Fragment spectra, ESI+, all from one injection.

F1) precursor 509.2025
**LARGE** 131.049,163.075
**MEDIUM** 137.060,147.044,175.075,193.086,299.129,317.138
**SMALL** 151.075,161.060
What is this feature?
Ion formula C25H33O11+; adduct and structure open. (p = 1.00). It comes off at 353 s.
Annotated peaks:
  317.138 C18H21O5+ loss of C7H12O6
  299.129 C18H19O4+
  193.086 C11H13O3+
  175.075 C11H11O2+
  163.075 C10H11O2+
  161.060 C10H9O2+
  151.075 C9H11O2+
  147.044 C9H7O2+
  137.060 C8H9O2+
  131.049 C9H7O+

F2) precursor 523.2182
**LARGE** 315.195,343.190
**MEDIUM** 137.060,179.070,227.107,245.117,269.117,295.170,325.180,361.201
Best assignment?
Tentative composition C26H35O11+. (p = 0.83). It comes off at 357 s.
Annotated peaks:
  361.201 C21H29O5+ loss of C5H6O6
  343.190 C21H27O4+ loss of C5H8O7
  325.180 C21H25O3+ loss of C5H10O8
  315.195 C20H27O3+
  295.170 C20H23O2+
  269.117 C17H17O3+
  245.117 C15H17O3+
  227.107 C15H15O2+
  179.070 C10H11O3+
  137.060 C8H9O2+

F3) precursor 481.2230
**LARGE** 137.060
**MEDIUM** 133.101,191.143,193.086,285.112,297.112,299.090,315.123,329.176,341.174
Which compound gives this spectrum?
Tentative composition C28H33O7+. (p = 0.66). It comes off at 370 s.
Annotated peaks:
  341.174 C21H25O4+ loss of C7H8O3
  329.176 C20H25O4+ loss of C8H8O3
  315.123 C18H19O5+ loss of C10H14O2
  297.112 C18H17O4+ loss of C10H16O3
  285.112 C17H17O4+ loss of C11H16O3
  193.086 C11H13O3+
  191.143 C13H19O+
  137.060 C8H9O2+
  133.101 C10H13+

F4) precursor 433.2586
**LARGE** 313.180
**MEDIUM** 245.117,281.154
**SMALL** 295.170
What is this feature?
Ion formula C25H37O6+; adduct and structure open. (p = 0.95). It comes off at 440 s.
Annotated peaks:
  313.180 C20H25O3+ loss of C5H12O3
  245.117 C15H17O3+ loss of C10H20O3

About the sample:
Sample origin: Sequoiadendron giganteum
Acquired on: Orbitrap Fusion
Material: leaf
Setting: botanical garden, adult live plants
Data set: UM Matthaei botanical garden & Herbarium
Tags: Plant peptides
